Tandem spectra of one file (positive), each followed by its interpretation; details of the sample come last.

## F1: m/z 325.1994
strong (>30%): 67.0545 [C5H7+] 71.0494 [C4H7O+] 71.0858 81.0700 [C6H9+] 93.0699 [C7H9+] 95.0855 [C7H11+] 99.0804 107.0855 [C8H11+] 109.1012 [C8H13+] 119.0855 [C9H11+] 121.1011 123.0804 125.0960 133.1011 151.1118 [C10H15O+] 155.1066 [C9H15O2+] 209.1535
medium (5-30%): 137.0960 [C9H13O+]
-> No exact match. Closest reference: FA 18:3;O2 ([M+H-H2O]+ 293.2111), shifted by +31.9898 (+O2). Ion formula C18H29O5+. The scaffold is a hypothesis. It comes off at 228 s.

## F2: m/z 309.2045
strong (>30%): 71.0858 [C5H11+] 81.0700 [C6H9+] 93.0699 [C7H9+] 95.0855 [C7H11+] 99.0804 [C6H11O+] 107.0856 [C8H11+] 123.0804 193.1222 [C12H17O2+] 273.1845 291.1949 [C18H27O3+]
medium (5-30%): 67.0546 [C5H7+] 69.0702 [C5H9+] 109.0648 [C7H9O+] 109.1012 [C8H13+] 119.0854 [C9H11+] 121.1012 151.1118 [C10H15O+] 309.2049 [precursor]
-> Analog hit: FA 18:3;O | [M+H]+ | delta +13.9793 | +O -H2. Formula C18H28O4, [M+H]+. The scaffold is a hypothesis. It comes off at 231 s.

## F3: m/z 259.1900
strong (>30%): 97.1012 [C7H13+] 125.0961 189.1121 [C9H17O4+]
medium (5-30%): 55.0547 [C4H7+] 67.0545 [C5H7+] 71.0859 [C5H11+] 81.0701 [C6H9+] 83.0857 [C6H11+] 93.0700 [C7H9+] 99.0805 [C6H11O+] 107.0856 [C8H11+] 126.0996 135.0804 143.1067 [C8H15O2+] 153.0911 171.1017 [C9H15O3+] 190.1155 259.1880 [precursor]
-> Likely formula C14H26O4 ([M+H]+, ion C14H27O4+). Estimated probability 0.96. It comes off at 235 s.
Structure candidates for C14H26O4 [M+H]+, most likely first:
- 34% 9-(3-methylbutoxy)-9-oxononanoic acid, CC(C)CCOC(=O)CCCCCCCC(=O)O
- 14% 9-oxo-9-pentoxynonanoic acid, CCCCCOC(=O)CCCCCCCC(=O)O
- 4% 8-hexanoyloxyoctanoic acid, CCCCCC(=O)OCCCCCCCC(=O)O (in silico)
- 48% other

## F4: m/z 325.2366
strong (>30%): 67.0546 [C5H7+] 71.0494 [C4H7O+] 71.0858 [C5H11+] 81.0700 [C6H9+] 93.0699 [C7H9+] 95.0855 [C7H11+] 99.0805 [C6H11O+] 107.0855 [C8H11+] 109.1012 [C8H13+] 119.0855 [C9H11+] 121.1012 123.0804 125.0961 127.1117 [C8H15O+] 133.1012 151.1118 [C10H15O+] 173.1327 [C13H17+] 209.1536 [C13H21O2+]
-> Ion formula probably C19H33O4+. Estimated probability 0.74. It comes off at 236 s.

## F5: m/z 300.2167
strong (>30%): 195.1378 [C12H19O2+] 283.1899 [C16H27O4+]
medium (5-30%): 95.0855 [C7H11+] 109.1012 [C8H13+] 135.0804 137.0960 [C9H13O+] 139.0752 [C8H11O2+] 149.1325 [C11H17+] 151.1482 [C11H19+] 155.1066 [C9H15O2+] 193.1586 [C13H21O+] 196.1412 237.1483 [C14H21O3+] 284.1932
weak (<5%): 57.0703 [C4H9+] 81.0700 [C6H9+] 167.1431 [C11H19O+] 191.1429 [C13H19O+]
-> Likely formula C16H26O4 ([M+NH4]+, ion C16H30NO4+). Estimated probability 0.97. It comes off at 240 s.

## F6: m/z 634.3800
strong (>30%): 97.1012 [C7H13+] 125.0961 189.1121 [C9H17O4+] 227.1278 [C12H19O4+]
medium (5-30%): 55.0548 [C4H7+] 67.0546 [C5H7+] 81.0700 [C6H9+] 83.0857 [C6H11+] 95.0854 [C7H11+] 107.0855 [C8H11+] 109.1012 [C8H13+] 135.0802 143.1067 [C8H15O2+] 153.0908 [C9H13O2+] 171.1015 [C9H15O3+] 397.2225 [C21H33O7+] 415.2325 [C21H35O8+] 429.2481 [C22H37O8+]
-> Likely formula C31H52O12 ([M+NH4]+, ion C31H56NO12+). Estimated probability 0.97. It comes off at 241 s.

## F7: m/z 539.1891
strong (>30%): 539.1888 [precursor]
medium (5-30%): 59.0496 [C3H7O+] 81.0700 [C6H9+] 93.0699 [C7H9+] 95.0855 [C7H11+] 107.0855 [C8H11+] 109.1012 [C8H13+] 119.0856 [C9H11+] 121.1011 125.0961 127.1118 [C8H15O+] 143.1067 [C8H15O2+] 227.1274 [C12H19O4+]
weak (<5%): 109.0649 [C7H9O+] 123.0804 133.1011 147.1166 [C11H15+] 151.1118 [C10H15O+]
-> Likely formula C27H32O10 ([M+Na]+, ion C27H32NaO10+). Another ion of the same compound would help confirm this. Estimated probability 0.91. It comes off at 245 s.

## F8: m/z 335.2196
strong (>30%): 335.2191 [precursor]
medium (5-30%): 57.0704 [C4H9+] 71.0858 [C5H11+] 81.0700 [C6H9+] 85.0648 [C5H9O+] 89.0233 [C3H5O3+] 93.0700 [C7H9+] 95.0856 [C7H11+] 99.0806 [C6H11O+] 107.0855 [C8H11+] 109.0647 [C7H9O+] 109.1012 [C8H13+] 119.0855 [C9H11+] 121.1014 145.0861 [C7H13O3+] 145.1012 [C11H13+] 149.0595 [C9H9O2+] 317.2110
-> Likely formula C18H32O4 ([M+Na]+, ion C18H32NaO4+). Estimated probability 0.92. It comes off at 247 s.

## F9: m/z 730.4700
strong (>30%): 67.0546 [C5H7+] 71.0858 [C5H11+] 81.0700 [C6H9+] 83.0857 [C6H11+] 87.0441 [C4H7O2+] 89.0598 [C4H9O2+] 93.0698 [C7H9+] 95.0855 [C7H11+] 97.1012 [C7H13+] 107.0856 [C8H11+] 109.1012 [C8H13+] 123.0804 125.0962 133.0858 189.1120 [C9H17O4+] 213.1119 [C11H17O4+] 227.1279 [C12H19O4+]
medium (5-30%): 55.0547 [C4H7+]
-> The ion is C36H69NNaO12+. Another ion of the same compound would help confirm this. Estimated probability 0.90. It comes off at 252 s.

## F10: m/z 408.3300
strong (>30%): 57.0704 [C4H9+] 59.0496 [C3H7O+] 71.0858 [C5H11+] 85.1013 [C6H13+] 87.0441 [C4H7O2+] 89.0598 103.0390 [C4H7O3+] 163.0966 [C7H15O4+] 191.0914 [C8H15O5+] 209.1020 [C8H17O6+]
medium (5-30%): 69.0702 [C5H9+] 77.0599 [C3H9O2+] 103.0753 [C5H11O2+] 107.0703 [C4H11O3+] 133.0859 147.1015 [C7H15O3+] 195.1226 [C8H19O5+] 291.1948
-> Likely formula C21H42O6 ([M+NH4]+, ion C21H46NO6+). Estimated probability 0.98. It comes off at 285 s.
Structure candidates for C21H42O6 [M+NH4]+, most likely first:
- 30% 2-[2-[2-(2-tridecoxyethoxy)ethoxy]ethoxy]acetic acid, CCCCCCCCCCCCCOCCOCCOCCOCC(=O)O
- 70% other

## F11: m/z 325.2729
strong (>30%): 67.0546 [C5H7+] 69.0702 [C5H9+] 81.0701 [C6H9+] 83.0857 [C6H11+] 95.0856 [C7H11+] 109.1012 [C8H13+] 121.1012 123.1168 [C9H15+] 307.2625 [C20H35O2+] 325.2715 [precursor]
medium (5-30%): 57.0704 [C4H9+] 93.0699 [C7H9+] 97.1012 [C7H13+] 107.0856 [C8H11+] 135.1168 [C10H15+] 153.1273 [C10H17O+] 289.2522 [C20H33O+] 308.2659
-> The ion is C20H37O3+. Estimated probability 1.00. It comes off at 290 s.

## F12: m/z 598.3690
strong (>30%): 57.0704 [C4H9+] 71.0858 [C5H11+] 73.0287 [C3H5O2+] 85.1013 [C6H13+] 89.0597 [C4H9O2+] 97.1012 [C7H13+] 125.0961 133.0858 227.1278 [C12H19O4+] 483.3677
medium (5-30%): 81.0700 [C6H9+] 83.0857 [C6H11+] 95.0856 [C7H11+] 109.1012 [C8H13+] 153.0911 [C9H13O2+] 177.1122 [C8H17O4+] 189.1120 [C9H17O4+] 484.3719
-> The ion is C28H57NO10P+. Class: Glycerophospholipids. Estimated probability 0.99. It comes off at 299 s.

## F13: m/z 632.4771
strong (>30%): 57.0704 [C4H9+] 89.0598 133.0859
medium (5-30%): 71.0858 [C5H11+] 85.1013 [C6H13+] 87.0441 [C4H7O2+] 93.0700 [C7H9+] 121.0648 [C8H9O+] 147.0805 [C10H11O+] 149.0961 163.1118 [C11H15O+] 165.0912 [C10H13O2+] 177.1124 209.1170 [C12H17O3+] 289.2522 [C20H33O+] 333.1660 333.2784 [C22H37O2+] 447.3487
-> Likely formula C34H62O9 ([M+NH4]+, ion C34H66NO9+). Estimated probability 0.98. It comes off at 301 s.

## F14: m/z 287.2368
strong (>30%): 163.1118 [C11H15O+] 287.2365 [precursor]
medium (5-30%): 93.0699 [C7H9+] 109.1013 [C8H13+] 123.1168 [C9H15+] 135.1169 [C10H15+] 137.0962 [C9H13O+] 164.1155 231.1742 [C16H23O+]
weak (<5%): 81.0699 [C6H9+] 107.0854 [C8H11+] 109.0646 [C7H9O+] 145.1012 [C11H13+] 149.0963 175.1118 [C12H15O+] 213.1634 [C16H21+] 245.1904 [C17H25O+] 269.2260 [C20H29+]
-> Likely formula C20H30O ([M+H]+, ion C20H31O+). Class: Prenol lipids. Estimated probability 0.95. It comes off at 302 s.

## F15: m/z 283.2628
strong (>30%): 57.0704 [C4H9+] 69.0702 [C5H9+] 71.0859 [C5H11+] 81.0701 [C6H9+] 83.0857 [C6H11+] 93.0700 [C7H9+] 95.0855 [C7H11+] 97.0648 [C6H9O+] 97.1012 [C7H13+] 107.0857 [C8H11+] 109.1013 [C8H13+] 121.1012 123.1169 [C9H15+] 135.1169 [C10H15+] 149.1325 [C11H17+] 219.2109 [C16H27+] 237.2213 242.2841
-> [M+H]+ of C18H34O2. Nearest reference: FA 18:1; the fit is partial. It comes off at 305 s.

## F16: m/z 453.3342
strong (>30%): 57.0704 [C4H9+] 71.0858 [C5H11+] 81.0700 [C6H9+] 89.0597 95.0856 [C7H11+] 107.0855 [C8H11+] 109.1011 [C8H13+] 121.1011 191.1792 [C14H23+] 435.3238 [C30H43O2+] 453.3362 [precursor]
medium (5-30%): 83.0857 [C6H11+] 93.0698 [C7H9+] 119.0855 [C9H11+] 123.1169 [C9H15+] 133.0861 135.1166 [C10H15+] 203.1428 [C14H19O+]
-> The ion is C30H45O3+. Estimated probability 1.00. It comes off at 316 s.

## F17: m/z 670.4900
strong (>30%): 57.0704 [C4H9+] 59.0496 [C3H7O+] 71.0859 [C5H11+] 81.0700 [C6H9+] 87.0440 [C4H7O2+] 89.0598 95.0855 [C7H11+] 133.0858
medium (5-30%): 57.0340 [C3H5O+] 85.1013 [C6H13+] 93.0700 [C7H9+] 109.1012 [C8H13+] 117.0910 [C6H13O2+] 125.0962 143.1066 [C8H15O2+] 177.1126 321.2424 [C20H33O3+] 447.3470 [C28H47O4+]
-> The ion is C37H68NO9+. Another ion of the same compound would help confirm this. Estimated probability 0.95. It comes off at 331 s.

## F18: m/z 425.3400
strong (>30%): 425.3414 [precursor]
medium (5-30%): 57.0704 [C4H9+] 69.0702 [C5H9+] 71.0859 [C5H11+] 81.0701 [C6H9+] 89.0597 93.0700 [C7H9+] 95.0856 [C7H11+] 97.1009 [C7H13+] 107.0855 [C8H11+] 109.1012 [C8H13+] 121.1012 133.1012 135.0805 173.0960 [C12H13O+] 211.1115 [C15H15O+] 267.1740 [C19H23O+] 407.3322 [C29H43O+]
-> Ion formula probably C29H45O2+. Estimated probability 0.56. It comes off at 331 s.

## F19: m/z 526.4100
strong (>30%): 81.0701 [C6H9+] 167.1067 [C10H15O2+] 209.1175 [C12H17O3+] 491.3730 [C30H51O5+]
medium (5-30%): 57.0704 [C4H9+] 71.0859 [C5H11+] 89.0599 95.0854 [C7H11+] 101.0598 [C5H9O2+] 109.1013 [C8H13+] 121.1013 125.0599 [C7H9O2+] 133.0860 149.0963 163.1117 [C11H15O+] 191.1067 [C12H15O2+] 210.1205 492.3748
-> Likely formula C30H52O6 ([M+NH4]+, ion C30H56NO6+). Estimated probability 0.99. It comes off at 334 s.

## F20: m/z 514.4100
strong (>30%): 81.0702 [C6H9+] 209.1175 [C12H17O3+] 479.3731 [C29H51O5+]
medium (5-30%): 57.0704 [C4H9+] 71.0858 [C5H11+] 95.0855 [C7H11+] 99.0440 [C5H7O2+] 101.0598 [C5H9O2+] 107.0855 [C8H11+] 109.1009 [C8H13+] 121.1015 125.0598 [C7H9O2+] 149.0965 163.1117 [C11H15O+] 167.1068 [C10H15O2+] 191.1064 [C12H15O2+] 210.1212 480.3770
-> Likely formula C29H52O6 ([M+NH4]+, ion C29H56NO6+). Estimated probability 0.98. It comes off at 339 s.

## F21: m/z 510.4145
strong (>30%): 85.0650 [C5H9O+] 99.0442 [C5H7O2+] 101.0598 [C5H9O2+] 113.0598 [C6H9O2+] 133.1012 175.1119 [C12H15O+] 193.1225 [C12H17O2+] 211.1331 [C12H19O3+]
medium (5-30%): 55.0548 [C4H7+] 89.0599 105.0701 [C8H9+] 119.0856 [C9H11+] 129.0549 [C6H9O3+] 147.1170 [C11H15+] 151.1118 [C10H15O+] 157.1012 [C12H13+] 165.1275 [C11H17O+] 212.1360
-> Likely formula C30H52O5 ([M+NH4]+, ion C30H56NO5+). Estimated probability 0.92. It comes off at 341 s.

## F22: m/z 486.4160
strong (>30%): 81.0701 [C6H9+] 109.0651 [C7H9O+] 127.0755 [C7H11O2+] 135.1165 [C10H15+] 153.1274 [C10H17O+] 177.1273 [C12H17O+] 195.1381 [C12H19O2+] 213.1484 [C12H21O3+]
medium (5-30%): 93.0700 [C7H9+] 95.0855 [C7H11+] 99.0442 [C5H7O2+] 101.0598 [C5H9O2+] 107.0854 [C8H11+] 125.0596 [C7H9O2+] 139.0753 [C8H11O2+] 149.1327 [C11H17+] 159.1171 [C12H15+] 451.3758 [C28H51O4+]
-> Likely formula C28H52O5 ([M+NH4]+, ion C28H56NO5+). Estimated probability 0.91. It comes off at 342 s.

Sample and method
Source: Homo sapiens
MS platform: Q Exactive
Sample metadata: method: C18 reverse phase, positive ESI, Q Exactive; material: arm skin swab; extract: ethanol-water (9:1); time: day 4
MassIVE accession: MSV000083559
